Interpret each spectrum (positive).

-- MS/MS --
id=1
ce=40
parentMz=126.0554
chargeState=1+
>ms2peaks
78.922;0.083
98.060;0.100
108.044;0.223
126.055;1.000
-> The ion is C6H8NO2+. Estimated probability 0.98. tR 14.6 min.
Peak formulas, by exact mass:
  m/z 98.060 C5H8NO+
  m/z 108.044 C6H6NO+
  m/z 126.055 C6H8NO2+ (precursor)
Candidates, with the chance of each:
  6-hydroxy-4-methyl-1H-pyridin-2-one, Cc1cc(O)nc(O)c1 as [M+H]+, p=8%
  5,6-dihydroxy-2-azabicyclo[2.2.1]heptan-3-one, O=C1NC2CC1C(O)C2O as [M+H-H2O]+, p=4%
  1H-azepine-2,3-diol, OC1=C(O)NC=CC=C1 as [M+H]+, p=4%
  something else, p=84%

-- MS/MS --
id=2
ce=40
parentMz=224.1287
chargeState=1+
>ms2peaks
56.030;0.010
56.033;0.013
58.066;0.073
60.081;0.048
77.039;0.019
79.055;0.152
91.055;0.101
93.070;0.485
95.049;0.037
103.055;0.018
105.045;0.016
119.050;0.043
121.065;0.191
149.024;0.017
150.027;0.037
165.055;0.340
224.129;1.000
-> The ion is C12H18NO3+. Estimated probability 1.00. tR 14.6 min.
Peak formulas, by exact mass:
  m/z 58.066 C3H8N+
  m/z 60.081 C3H10N+
  m/z 79.055 C6H7+
  m/z 91.055 C7H7+
  m/z 93.070 C7H9+
  m/z 95.049 C6H7O+
  m/z 119.050 C8H7O+
  m/z 121.065 C8H9O+
  m/z 165.055 C9H9O3+
  m/z 224.129 C12H18NO3+ (precursor)
Candidates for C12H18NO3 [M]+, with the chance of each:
  tyrosine betaine, C[N+](C)(C)C(Cc1ccc(O)cc1)C(=O)O, p=10%
  C[N+](C)(C)CC(OC(=O)O)c1ccccc1 (in silico), p=5%
  something else, p=85%

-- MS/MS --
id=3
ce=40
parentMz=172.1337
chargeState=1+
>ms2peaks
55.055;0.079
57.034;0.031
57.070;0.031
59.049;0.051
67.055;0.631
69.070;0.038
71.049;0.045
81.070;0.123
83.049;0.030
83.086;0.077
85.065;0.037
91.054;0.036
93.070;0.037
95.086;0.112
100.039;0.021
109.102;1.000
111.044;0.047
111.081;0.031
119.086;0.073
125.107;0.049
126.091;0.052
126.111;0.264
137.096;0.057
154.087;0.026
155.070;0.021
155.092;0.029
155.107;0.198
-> The ion is C9H18NO2+. Estimated probability 1.00. tR 14.6 min.
Peak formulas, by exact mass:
  m/z 55.055 C4H7+
  m/z 59.049 C3H7O+
  m/z 67.055 C5H7+
  m/z 71.049 C4H7O+
  m/z 81.070 C6H9+
  m/z 83.086 C6H11+
  m/z 95.086 C7H11+
  m/z 109.102 C8H13+
  m/z 119.086 C9H11+
  m/z 137.096 C9H13O+
  m/z 155.107 C9H15O2+

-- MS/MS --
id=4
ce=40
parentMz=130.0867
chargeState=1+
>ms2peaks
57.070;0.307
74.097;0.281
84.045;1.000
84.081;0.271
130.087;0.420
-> C6H12NO2+; most likely C6H11NO2 as [M+H]+. No structure assigned. Estimated probability 0.93. tR 14.6 min.
Peak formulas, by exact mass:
  m/z 57.070 C4H9+
  m/z 74.097 C4H12N+
  m/z 84.045 C4H6NO+
  m/z 84.081 C5H10N+
  m/z 130.087 C6H12NO2+ (precursor)
Candidates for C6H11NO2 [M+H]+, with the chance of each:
  Pipecolic acid, O=C(O)C1CCCCN1, p=20%
  cycloleucine, NC1(C(=O)O)CCCC1, p=4%
  2-imino-3-methylpentanoic acid, CCC(C)C(=N)C(=O)O, p=4%
  N-(2-methylpropyl)-2-oxoacetamide, CC(C)CNC(=O)C=O, p=3%
  something else, p=69%

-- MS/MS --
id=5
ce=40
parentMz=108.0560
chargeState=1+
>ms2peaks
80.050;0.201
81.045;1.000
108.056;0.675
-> C5H6N3+; most likely C5H5N3 as [M+H]+. No structure assigned. Estimated probability 0.98. tR 14.6 min.
Peak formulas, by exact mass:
  m/z 81.045 C4H5N2+
  m/z 108.056 C5H6N3+ (precursor)
Candidates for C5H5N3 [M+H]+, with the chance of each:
  2-(1H-imidazol-5-yl)acetonitrile, N#CCc1cnc[nH]1, p=18%
  something else, p=82%

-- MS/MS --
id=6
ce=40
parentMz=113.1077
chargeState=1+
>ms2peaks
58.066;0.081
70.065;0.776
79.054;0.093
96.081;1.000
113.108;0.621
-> C6H13N2+; most likely C6H12N2 as [M+H]+. No structure assigned. Estimated probability 0.96. tR 14.6 min.
Peak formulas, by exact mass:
  m/z 58.066 C3H8N+
  m/z 70.065 C4H8N+
  m/z 96.081 C6H10N+
  m/z 113.108 C6H13N2+ (precursor)

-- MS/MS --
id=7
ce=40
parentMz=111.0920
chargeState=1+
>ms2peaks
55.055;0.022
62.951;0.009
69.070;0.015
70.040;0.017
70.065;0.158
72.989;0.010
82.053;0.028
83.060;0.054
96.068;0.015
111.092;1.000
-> The ion is C6H11N2+. Estimated probability 1.00. tR 14.6 min.
Peak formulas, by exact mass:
  m/z 55.055 C4H7+
  m/z 69.070 C5H9+
  m/z 70.065 C4H8N+
  m/z 83.060 C4H7N2+
  m/z 111.092 C6H11N2+ (precursor)

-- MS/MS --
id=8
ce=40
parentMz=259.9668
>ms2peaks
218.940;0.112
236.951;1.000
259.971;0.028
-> Not annotated. tR 14.6 min.

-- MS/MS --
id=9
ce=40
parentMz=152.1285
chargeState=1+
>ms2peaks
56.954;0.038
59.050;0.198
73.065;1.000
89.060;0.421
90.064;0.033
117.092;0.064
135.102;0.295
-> C6H18NO3+; most likely C6H14O3 as [M+NH4]+. No structure assigned. Class: Organooxygen compounds. Estimated probability 0.97. tR 14.6 min.
Peak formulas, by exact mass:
  m/z 59.050 C3H7O+
  m/z 73.065 C4H9O+
  m/z 89.060 C4H9O2+
  m/z 117.092 C6H13O2+
  m/z 135.102 C6H15O3+
Candidates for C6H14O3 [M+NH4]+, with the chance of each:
  2-(2-Ethoxyethoxy)ethanol, CCOCCOCCO, p=60%
  something else, p=40%

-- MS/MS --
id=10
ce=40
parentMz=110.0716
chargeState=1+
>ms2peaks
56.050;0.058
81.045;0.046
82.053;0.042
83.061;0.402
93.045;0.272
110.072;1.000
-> The ion is C5H8N3+. May be an in-source fragment. Estimated probability 1.00. tR 14.7 min.
Peak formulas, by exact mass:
  m/z 56.050 C3H6N+
  m/z 81.045 C4H5N2+
  m/z 83.061 C4H7N2+
  m/z 93.045 C5H5N2+
  m/z 110.072 C5H8N3+ (precursor)

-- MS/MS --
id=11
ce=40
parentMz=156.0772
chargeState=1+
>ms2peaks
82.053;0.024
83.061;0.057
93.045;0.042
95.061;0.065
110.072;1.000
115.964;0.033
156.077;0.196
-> Putatively histidine (C6H9N3O2, [M+H]+): NC(Cc1cnc[nH]1)C(=O)O. Compound class: Organic acids and derivatives > Carboxylic acids and derivatives. tR 14.7 min.
Peak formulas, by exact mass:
  m/z 83.061 C4H7N2+ (piece *Cc1cnc[nH]1)
  m/z 93.045 C5H5N2+
  m/z 95.061 C5H7N2+
  m/z 110.072 C5H8N3+ histidine immonium
  m/z 156.077 C6H10N3O2+ (precursor)

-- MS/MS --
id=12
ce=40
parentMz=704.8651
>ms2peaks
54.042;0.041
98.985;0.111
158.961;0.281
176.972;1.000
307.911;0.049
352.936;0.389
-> No confident match or formula. tR 14.7 min.

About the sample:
Mass spectrometer: Thermo Q Exactive HF-X Orbitrap
Preparation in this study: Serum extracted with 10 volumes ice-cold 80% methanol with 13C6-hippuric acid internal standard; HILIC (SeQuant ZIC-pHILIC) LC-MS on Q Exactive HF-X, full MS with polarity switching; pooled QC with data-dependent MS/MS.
Run type: pooled QC
Method: positive ion data-dependent MS/MS
Sample: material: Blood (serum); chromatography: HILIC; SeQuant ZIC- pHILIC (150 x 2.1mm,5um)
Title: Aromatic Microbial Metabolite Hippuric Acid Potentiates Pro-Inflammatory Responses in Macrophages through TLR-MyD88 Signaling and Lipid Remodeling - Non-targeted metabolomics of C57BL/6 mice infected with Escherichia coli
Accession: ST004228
